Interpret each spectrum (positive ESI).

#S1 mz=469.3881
++ 8 to 33%:
57.071 [C4H9+] 67.055 [C5H7+] 71.086 [C5H11+] 109.102 [C8H13+] 121.101 [C9H13+] 133.101 [C10H13+]
+++ over 33%:
69.071 [C5H9+] 81.071 [C6H9+] 83.086 [C6H11+] 85.029 [C4H5O2+] 95.086 [C7H11+] 97.102 [C7H13+] 415.357 [C28H47O2+] 433.368 [C28H49O3+]
ID: Ion formula probably C28H53O5+. This ion alone may not settle the call. Estimated probability 0.81. Observed at 493 s.

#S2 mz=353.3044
++ 8 to 33%:
85.102 [C6H13+] 93.070 [C7H9+] 107.086 [C8H11+]
+++ over 33%:
57.071 [C4H9+] 67.055 [C5H7+] 69.071 [C5H9+] 71.086 [C5H11+] 81.070 [C6H9+] 83.086 [C6H11+] 95.086 [C7H11+] 97.102 [C7H13+] 109.102 [C8H13+] 121.101 [C9H13+] 135.117 [C10H15+]
ID: The ion is C22H41O3+. Estimated probability 0.99. Observed at 473 s.

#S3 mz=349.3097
++ 8 to 33%:
55.055 [C4H7+] 69.071 [C5H9+] 93.070 [C7H9+] 97.102 [C7H13+] 123.117 [C9H15+] 331.299
+++ over 33%:
67.055 [C5H7+] 81.070 [C6H9+] 83.086 [C6H11+] 95.086 [C7H11+] 109.101 [C8H13+] 121.101 [C9H13+] 135.117 [C10H15+] 349.310 [C23H41O2+ precursor]
ID: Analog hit: FA 17:2;O | [M+H-H2O]+ | delta +84.0939 | +C6H12. That gives C23H41O2+. Likely change: C6H12 more (longer chain). The formula is firmer than the structure. Observed at 490 s.

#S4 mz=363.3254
++ 8 to 33%:
93.070 [C7H9+] 97.102 [C7H13+] 123.117 [C9H15+] 149.133 [C11H17+]
+++ over 33%:
67.055 [C5H7+] 69.071 [C5H9+] 81.070 [C6H9+] 83.086 [C6H11+] 95.086 [C7H11+] 109.102 [C8H13+] 121.101 [C9H13+] 135.117 [C10H15+] 345.315 [C24H41O+] 363.326 [C24H43O2+ precursor]
ID: The ion is C24H43O2+. Likely class: Fatty Acyls. Estimated probability 1.00. Observed at 508 s.

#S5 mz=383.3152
++ 8 to 33%:
67.055 [C5H7+] 69.071 [C5H9+] 83.086 [C6H11+] 93.070 [C7H9+] 97.102 [C7H13+] 107.086 [C8H11+] 149.133 [C11H17+] 329.284 [C23H37O+]
+++ over 33%:
81.071 [C6H9+] 95.086 [C7H11+] 121.101 [C9H13+] 135.117 [C10H15+] 347.295 [C23H39O2+] 383.316 [C23H43O4+ precursor]
ID: The ion is C23H43O4+. Estimated probability 0.98. Observed at 476 s.

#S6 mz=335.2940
++ 8 to 33%:
69.071 [C5H9+] 93.070 [C7H9+] 97.102 [C7H13+] 107.086 [C8H11+] 123.117 [C9H15+] 317.284 [C22H37O+]
+++ over 33%:
67.055 [C5H7+] 81.070 [C6H9+] 83.086 [C6H11+] 95.086 [C7H11+] 109.102 [C8H13+] 121.101 [C9H13+] 135.117 [C10H15+] 335.294 [C22H39O2+ precursor]
ID: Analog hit: FA 18:1 | [M+H-H2O]+ | delta +70.0419 | +C4H6O. That gives C22H39O2+. The scaffold is a hypothesis. Observed at 471 s.

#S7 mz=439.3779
++ 8 to 33%:
57.071 [C4H9+] 69.070 [C5H9+] 107.086 [C8H11+] 439.377 [C27H51O4+ precursor]
+++ over 33%:
67.055 [C5H7+] 81.071 [C6H9+] 83.086 [C6H11+] 93.070 [C7H9+] 95.086 [C7H11+] 97.102 [C7H13+] 109.101 [C8H13+] 121.101 [C9H13+] 135.117 [C10H15+] 403.358
ID: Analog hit: MG 24:1 | [M+H]+ | delta -2.0157 | -H2. Formula C27H50O4, [M+H]+. The scaffold is a hypothesis. Observed at 538 s.

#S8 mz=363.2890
++ 8 to 33%:
79.055 [C6H7+] 83.050 [C5H7O+] 83.086 [C6H11+] 93.070 [C7H9+] 135.117 [C10H15+] 345.278
+++ over 33%:
67.055 [C5H7+] 81.070 [C6H9+] 95.086 [C7H11+] 109.102 [C8H13+] 111.044 [C6H7O2+] 121.101 [C9H13+] 322.243 363.289 [C23H39O3+ precursor]
ID: The ion is C23H39O3+. Estimated probability 0.96. Observed at 433 s.

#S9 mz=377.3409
++ 8 to 33%:
69.071 [C5H9+] 93.070 [C7H9+] 123.117 [C9H15+] 149.133 [C11H17+] 359.331 [C25H43O+]
+++ over 33%:
67.055 [C5H7+] 81.070 [C6H9+] 83.086 [C6H11+] 95.086 [C7H11+] 97.102 [C7H13+] 109.101 [C8H13+] 121.101 [C9H13+] 135.117 [C10H15+] 377.342 [C25H45O2+ precursor]
ID: The ion is C25H45O2+. Likely class: Fatty Acyls. Estimated probability 1.00. Observed at 522 s.

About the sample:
Organism: Homo sapiens
Instrument: Q Exactive
Study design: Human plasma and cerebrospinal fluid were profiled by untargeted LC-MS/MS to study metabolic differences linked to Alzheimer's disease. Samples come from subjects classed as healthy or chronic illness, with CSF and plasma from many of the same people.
Sample metadata: extract: methanol-water (4:1); material: blood plasma; clinical group: healthy; method: C18 reverse phase, positive mode, Q Exactive
Study: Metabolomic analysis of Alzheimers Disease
